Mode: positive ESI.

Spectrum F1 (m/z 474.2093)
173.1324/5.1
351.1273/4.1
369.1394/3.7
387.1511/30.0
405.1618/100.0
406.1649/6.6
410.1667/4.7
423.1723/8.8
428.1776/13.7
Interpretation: No confident match or formula. RT = 5.3 min

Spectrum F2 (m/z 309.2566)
81.0700/6.1 (C6H9+)
83.0857/3.3 (C6H11+)
93.0697/4.6 (C7H9+)
95.0854/6.9 (C7H11+)
98.9841/17.4
105.0698/5.0 (C8H9+)
107.0854/7.6 (C8H11+)
109.1011/4.2 (C8H13+)
119.0855/4.5 (C9H11+)
121.1010/5.9 (C9H13+)
133.1015/3.5
145.1011/42.0 (C11H13+)
147.1166/6.4 (C11H15+)
149.1324/16.2 (C11H17+)
159.1170/6.0 (C12H15+)
161.1324/5.4 (C12H17+)
199.1475/7.9 (C15H19+)
201.1635/8.6 (C15H21+)
213.1638/6.3 (C16H21+ loss of C7H12)
215.1796/7.2 (C16H23+ loss of C7H10)
227.1799/6.3 (C17H23+ loss of C6H10)
309.2563/100.0 (precursor)
Interpretation: Ion formula C23H33+; adduct and structure open. Possibly formed in the source. (p = 0.98). RT = 5.4 min

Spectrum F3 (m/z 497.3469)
55.0546/27.8 (C4H7+)
67.0545/37.5 (C5H7+)
69.0701/23.7 (C5H9+)
81.0699/97.0 (C6H9+)
85.0647/30.3 (C5H9O+)
89.0596/38.2
93.0698/44.3 (C7H9+)
95.0854/69.9 (C7H11+)
99.0803/58.7 (C6H11O+)
105.0698/28.0 (C8H9+)
107.0854/33.1 (C8H11+)
109.1012/33.0 (C8H13+)
119.0855/43.5 (C9H11+)
121.1011/31.1 (C9H13+)
131.0854/25.3 (C10H11+)
133.1010/30.2
135.1168/25.0 (C10H15+)
145.1010/28.9 (C11H13+)
147.1169/25.2 (C11H15+)
159.1167/27.8 (C12H15+)
161.1324/26.9 (C12H17+)
171.1378/100.0 (C10H19O2+)
Interpretation: Ion formula C28H49O7+; adduct and structure open. This ion alone may not settle the call. (p = 0.94). RT = 5.4 min

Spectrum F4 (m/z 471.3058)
81.0700/20.9 (C6H9+)
89.0598/10.5
91.0540/10.0 (C7H7+)
93.0699/11.9 (C7H9+)
95.0854/20.5 (C7H11+)
105.0697/13.8 (C8H9+)
107.0854/13.6 (C8H11+)
109.1011/9.6 (C8H13+)
117.0698/11.9 (C9H9+)
119.0855/19.5 (C9H11+)
121.1009/10.0 (C9H13+)
131.0854/20.3 (C10H11+)
133.1009/15.6
145.1010/12.6 (C11H13+)
147.1169/12.6 (C11H15+)
171.1166/9.3 (C13H15+)
171.1378/21.9 (C10H19O2+)
173.1324/40.0 (C13H17+)
213.1638/12.3 (C16H21+)
231.1740/10.7 (C16H23O+)
299.2581/12.8 (C18H35O3+)
471.3099/100.0 (precursor)
Interpretation: Tentative composition C27H44NaO5+. (p = 0.70). RT = 5.5 min

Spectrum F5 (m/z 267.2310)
55.0546/19.3 (C4H7+)
67.0545/44.5 (C5H7+)
69.0701/23.1 (C5H9+)
71.0493/19.7 (C4H7O+)
79.0543/18.6 (C6H7+)
81.0699/73.7 (C6H9+)
83.0855/23.3 (C6H11+)
93.0697/28.5 (C7H9+)
95.0854/100.0 (C7H11+)
98.9840/38.6
105.0698/11.6 (C8H9+)
107.0854/30.9 (C8H11+)
109.1011/59.2 (C8H13+)
121.1010/30.3 (C9H13+)
123.1166/19.4 (C9H15+)
133.1010/14.6
135.1166/38.2 (C10H15+)
147.1166/13.2
149.1323/35.3 (C11H17+)
215.1188/11.8
224.1243/18.8
267.2311/21.7 (precursor)
Interpretation: Ion formula C17H31O2+; adduct and structure open. (p = 1.00). RT = 5.5 min

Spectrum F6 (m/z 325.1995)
67.0542/33.8 (C5H7+)
71.0491/42.2 (C4H7O+)
79.0540/42.6 (C6H7+)
81.0696/73.3 (C6H9+)
91.0538/41.0 (C7H7+)
93.0695/46.7 (C7H9+)
95.0487/88.8 (C6H7O+)
95.0851/48.2 (C7H11+)
105.0694/53.7 (C8H9+)
107.0850/39.5 (C8H11+)
119.0849/39.6 (C9H11+)
121.1007/62.7 (C9H13+)
123.1162/47.7 (C9H15+)
131.0849/75.3 (C10H11+)
141.1266/28.1
145.1006/62.5 (C11H13+)
147.1161/100.0 (C11H15+)
163.1473/26.6 (C12H19+)
187.1473/41.4 (C14H19+)
205.1578/60.7
265.1393/55.2
325.1961/30.2
Interpretation: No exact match. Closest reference: 1,5,9-trihydroxy-5,7,7-trimethyl-4,5a,6,8,8a,9-hexahydro-1H-azuleno[5,6-c]furan-3-one, CC1(C)CC2C(O)C3=C(CC(C)(O)C2C1)C(=O)OC3O ([M+H]+ 283.1540), shifted by +42.0470 (+C3H6). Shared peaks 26, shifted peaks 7. Likely C18H28O5, observed as [M+H]+. The link is tentative. RT = 5.5 min

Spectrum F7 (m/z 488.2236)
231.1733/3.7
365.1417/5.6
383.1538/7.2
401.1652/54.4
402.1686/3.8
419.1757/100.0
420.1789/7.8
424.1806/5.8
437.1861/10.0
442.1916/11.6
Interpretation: Unassigned. RT = 5.6 min

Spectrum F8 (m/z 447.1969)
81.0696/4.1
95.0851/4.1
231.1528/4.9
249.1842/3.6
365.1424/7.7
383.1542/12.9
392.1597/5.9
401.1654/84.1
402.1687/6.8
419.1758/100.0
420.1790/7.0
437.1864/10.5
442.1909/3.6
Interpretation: Not annotated. RT = 5.6 min

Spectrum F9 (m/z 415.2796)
67.0544/2.7 (C5H7+)
69.0700/3.9 (C5H9+)
79.0541/2.8 (C6H7+)
81.0698/6.6 (C6H9+)
87.0439/1.9 (C4H7O2+)
89.0594/11.5
91.0539/4.9 (C7H7+)
93.0696/4.6 (C7H9+)
95.0852/6.3 (C7H11+)
105.0695/6.5 (C8H9+)
107.0851/4.0 (C8H11+)
109.1008/3.3 (C8H13+)
119.0852/30.3 (C9H11+)
121.1007/2.6 (C9H13+)
133.0854/4.9
133.1007/10.0
135.1163/2.4 (C10H15+)
147.1163/4.8 (C11H15+)
175.1476/22.7 (C13H19+)
176.1511/2.8
357.2777/3.9
415.2803/100.0 (precursor)
Interpretation: Ion C24H40NaO4+, likely [M+Na]+ of C24H40O4; structure open. (p = 0.97). RT = 5.7 min

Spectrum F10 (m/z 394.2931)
67.0544/4.8 (C5H7+)
72.0444/28.6 (C3H6NO+)
81.0698/12.5 (C6H9+)
93.0696/5.3 (C7H9+)
95.0853/10.4 (C7H11+)
105.0698/4.2 (C8H9+)
107.0852/7.7 (C8H11+)
109.1009/6.9 (C8H13+)
118.0495/100.0 (C4H8NO3+)
121.1008/5.8 (C9H13+)
133.1007/4.5
135.1164/6.6 (C10H15+)
147.1165/5.5 (C11H15+)
149.1320/4.3 (C11H17+)
161.1320/4.5 (C12H17+)
171.1376/11.6 (C10H19O2+)
215.1782/4.6 (C16H23+)
227.1991/4.4 (C14H27O2+)
294.2415/9.3 (C18H32NO2+)
357.2783/12.2
358.2810/12.6
394.2945/47.0 (precursor)
Interpretation: Formula only (level 4): ion C23H40NO4+; adduct uncertain. RT = 5.7 min

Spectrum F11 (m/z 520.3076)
67.0543/46.6 (C5H7+)
69.0699/39.6 (C5H9+)
79.0541/32.0 (C6H7+)
81.0698/76.1 (C6H9+)
87.0437/33.1 (C4H7O2+)
89.0595/100.0 (C4H9O2+)
93.0696/56.0 (C7H9+)
95.0853/82.8 (C7H11+)
105.0696/36.7 (C8H9+)
107.0851/64.9 (C8H11+)
109.1010/56.3 (C8H13+)
119.0851/76.6 (C9H11+)
121.1007/62.2 (C9H13+)
133.0854/61.9
133.1003/44.1
135.1161/52.8 (C10H15+)
147.0797/37.6 (C10H11O+)
147.1163/47.8 (C11H15+)
175.1473/57.6 (C13H19+)
199.1325/54.6 (C11H19O3+)
203.1789/35.8 (C15H23+)
263.1993/37.4
Interpretation: Ion formula C23H47NNaO10+; adduct and structure open. This ion alone may not settle the call. (p = 0.93). RT = 5.7 min

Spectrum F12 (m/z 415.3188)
81.0696/12.8
95.0851/15.6 (C7H11+)
97.1007/10.7
105.0693/13.2 (C8H9+)
107.0850/13.5 (C8H11+)
109.1007/10.6 (C8H13+)
119.0850/24.6 (C9H11+)
121.1006/9.2 (C9H13+)
133.1005/14.6
145.1005/22.1 (C11H13+)
147.1161/13.8 (C11H15+)
159.1161/19.2 (C12H15+)
173.1317/9.2 (C13H17+)
175.1473/16.9 (C13H19+)
199.1471/9.5 (C15H19+)
213.1628/15.0 (C16H21+)
227.1784/12.5 (C17H23+)
241.1938/10.1 (C18H25+)
255.2094/10.5 (C19H27+)
397.3084/100.0 (C27H41O2+ loss of H2O)
398.3117/13.1
415.3192/9.3 (precursor)
Interpretation: Neutral formula C27H46O5 ([M+H-2H2O]+); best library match trihydroxycholestanoic acid, SMILES C(=O)(O)C(C)CCCC(C)C1CCC2C3C(O)CC4CC(O)CCC4(C)C3CC(O)C12C. RT = 5.8 min

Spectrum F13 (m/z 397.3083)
81.0699/15.0 (C6H9+)
93.0698/11.2 (C7H9+)
95.0854/18.8 (C7H11+)
97.1011/13.9 (C7H13+)
105.0698/14.6 (C8H9+)
107.0854/18.6 (C8H11+)
109.1011/11.8 (C8H13+)
119.0854/13.9 (C9H11+)
121.1010/11.2 (C9H13+)
133.1010/16.2
135.1166/8.7 (C10H15+)
145.1010/23.9 (C11H13+)
147.1167/16.0 (C11H15+)
159.1168/24.4 (C12H15+)
161.1324/11.6 (C12H17+)
173.1324/10.8 (C13H17+)
199.1479/9.6 (C15H19+)
213.1636/20.6 (C16H21+)
227.1793/12.6 (C17H23+)
241.1949/11.9 (C18H25+)
255.2104/10.3 (C19H27+)
397.3098/100.0 (precursor)
Interpretation: Ion formula C27H41O2+; adduct and structure open. (p = 1.00) Co-elutes with F12, which gives this ion as a fragment: possibly formed in the source. RT = 5.8 min

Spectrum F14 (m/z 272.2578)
55.0547/5.2 (C4H7+)
56.0499/10.4 (C3H6N+)
57.0703/5.9 (C4H9+)
67.0545/12.5 (C5H7+)
69.0701/9.9 (C5H9+)
79.0544/4.5 (C6H7+)
81.0700/18.0 (C6H9+)
83.0856/7.1 (C6H11+)
93.0698/5.7 (C7H9+)
95.0854/32.7 (C7H11+)
96.0888/6.2
97.1011/3.9 (C7H13+)
100.0756/6.8 (C5H10NO+)
107.0855/3.5 (C8H11+)
109.1011/12.5 (C8H13+)
121.1010/4.3 (C9H13+)
151.1480/4.3
224.2372/17.4 (C15H30N+ loss of CH4O2)
236.2371/11.7 (C16H30N+ loss of 2 H2O)
254.2475/100.0 (C16H32NO+ loss of H2O)
255.2509/7.2
272.2581/7.8 (precursor)
Interpretation: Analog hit: SPB 17:1;O2 | [M+H]+ | delta -14.0157 | -CH2. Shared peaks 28, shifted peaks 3. That gives C16H33NO2 ([M+H]+). Reads as one CH2 fewer (demethylated form or lower homolog). The scaffold is a hypothesis. RT = 5.8 min

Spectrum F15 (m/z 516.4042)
57.0703/4.7 (C4H9+)
67.0545/3.9
71.0857/6.5 (C5H11+)
81.0701/5.1 (C6H9+)
84.0808/11.4 (C5H10N+)
85.1013/3.9
87.0441/3.5
88.0393/100.0 (C3H6NO2+)
89.0596/20.5
95.0855/6.2 (C7H11+)
98.0965/4.5 (C6H12N+)
102.0913/9.2 (C5H12NO+)
109.1011/4.5 (C8H13+)
116.1069/5.6 (C6H14NO+)
119.0855/3.6
130.0862/30.3 (C6H12NO2+)
133.0859/8.7
144.1018/45.5 (C7H14NO2+)
165.0912/4.5 (C10H13O2+)
227.2005/15.8 (C14H27O2+)
447.3476/4.9 (C28H47O4+ loss of C4H7N)
516.4061/16.0 (precursor)
Interpretation: Tentative composition C32H54NO4+. (p = 0.78). RT = 5.8 min

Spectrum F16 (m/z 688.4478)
57.0703/3.9
71.0857/5.0 (C5H11+)
85.1012/3.4
87.0440/7.7 (C4H7O2+)
89.0597/30.9 (C4H9O2+)
103.0389/11.5 (C4H7O3+)
133.0858/17.0
177.1120/5.3 (C8H17O4+)
199.1691/100.0 (C12H23O2+)
200.1725/5.0
Interpretation: Ion C32H66NO14+, likely [M+NH4]+ of C32H62O14; structure open. (p = 0.99). RT = 6.0 min.
Chance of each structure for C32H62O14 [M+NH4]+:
CCCCCCCCCC(=O)OCCOCCOCCOCCOCCOCCOCCOCCOCCOCCOCC(=O)O: 0.50
CCCCCCCCCC(=O)OCCOC(=O)COCCOCCOCCOCCOCCOCCOCCOCCOCCO (in silico): 0.05
not listed: 0.45

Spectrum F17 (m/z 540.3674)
81.0700/11.3 (C6H9+)
89.0597/18.9
93.0698/7.4 (C7H9+)
95.0855/10.1 (C7H11+)
107.0854/7.9 (C8H11+)
109.1010/7.4 (C8H13+)
119.0855/7.8 (C9H11+)
120.0808/72.8 (C8H10N+)
121.1011/7.2 (C9H13+)
133.0859/9.4
133.1011/6.6
135.1166/6.9 (C10H15+)
161.1323/7.6 (C12H17+)
166.0863/100.0 (C9H12NO2+)
199.1693/12.5
211.1482/7.7 (C16H19+)
215.1794/8.7 (C16H23+)
229.1589/7.6 (C16H21O+)
321.2574/20.9 (C24H33+)
339.2684/26.7 (C24H35O+)
490.8133/9.1
504.3472/31.0 (C33H46NO3+ loss of 2 H2O)
Interpretation: Phe-DCA, C33H49NO5, [M+H]+, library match (level 2). SMILES CC(CCC(=O)NC(Cc1ccccc1)C(=O)O)C1CCC2C3CCC4CC(O)CCC4(C)C3CC(O)C12C Ambiguous: Phe-HDCA (CC(CCC(=O)NC(Cc1ccccc1)C(=O)O)C1CCC2C3CC(O)C4CC(O)CCC4(C)C3CCC12C) fits too. RT = 6.0 min

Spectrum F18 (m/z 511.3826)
57.0703/21.6 (C4H9+)
71.0857/26.0 (C5H11+)
73.0650/7.0 (C4H9O+)
83.0856/3.6
85.1012/26.9 (C6H13+)
87.0440/6.0 (C4H7O2+)
89.0596/100.0 (C4H9O2+)
95.0855/3.2
117.0909/5.1 (C6H13O2+)
133.0858/42.0
177.1120/8.8 (C8H17O4+)
447.3466/4.7
451.2678/3.5
Interpretation: Ion C26H55O9+, likely [M+H]+ of C26H54O9; structure open. (p = 0.93). RT = 6.2 min.
Chance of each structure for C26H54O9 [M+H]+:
CCCCCCCCCCOCCOCCOCCOCCOCCOCCOCCOCCO: 0.43
not listed: 0.57

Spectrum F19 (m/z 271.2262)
55.0546/13.1 (C4H7+)
57.0703/24.7 (C4H9+)
67.0545/33.7 (C5H7+)
69.0701/37.5 (C5H9+)
71.0493/19.2 (C4H7O+)
81.0699/64.6 (C6H9+)
83.0855/29.9 (C6H11+)
85.0648/26.7 (C5H9O+)
95.0854/100.0 (C7H11+)
97.1011/28.6 (C7H13+)
109.1011/51.5 (C8H13+)
111.1168/14.8 (C8H15+)
121.1010/16.2 (C9H13+)
123.1166/20.0 (C9H15+)
133.1009/12.5
135.1166/17.9 (C10H15+)
147.1166/13.0 (C11H15+)
151.1480/18.5
161.1324/12.3
212.2007/18.1
217.1951/16.5 (C16H25+ loss of 3 H2O)
271.2260/15.1 (precursor)
Interpretation: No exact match. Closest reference: FA 18:2;O ([M+H]+ 297.2424), shifted by -26.0157 (-C2H2). (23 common, 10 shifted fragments) So [M+H]+ of C16H30O3. Likely change: C2H2 fewer. The link is tentative. RT = 6.2 min

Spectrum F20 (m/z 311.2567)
55.0546/16.5 (C4H7+)
57.0703/4.5 (C4H9+)
67.0545/52.5 (C5H7+)
69.0701/23.0 (C5H9+)
71.0493/3.9
79.0543/12.7 (C6H7+)
81.0699/84.7 (C6H9+)
83.0855/20.4 (C6H11+)
93.0698/18.3 (C7H9+)
95.0854/100.0 (C7H11+)
97.1010/13.2 (C7H13+)
107.0854/11.7 (C8H11+)
109.1011/35.0 (C8H13+)
111.1167/3.5
121.1010/28.9 (C9H13+)
123.1166/11.4 (C9H15+)
135.1166/16.9 (C10H15+)
137.1323/4.7 (C10H17+)
149.1324/5.8 (C11H17+)
233.2262/3.2
251.2365/3.2
Interpretation: Ion formula C19H35O3+; adduct and structure open. (p = 1.00). RT = 6.8 min

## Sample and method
Source: Homo sapiens
MS platform: Q Exactive
Study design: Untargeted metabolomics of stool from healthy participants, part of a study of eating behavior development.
Material: stool
Extract: ethanol-water (9:1)
Clinical group: healthy
Method: C18 RP-UHPLC, Q Exactive, positive mode
Dataset: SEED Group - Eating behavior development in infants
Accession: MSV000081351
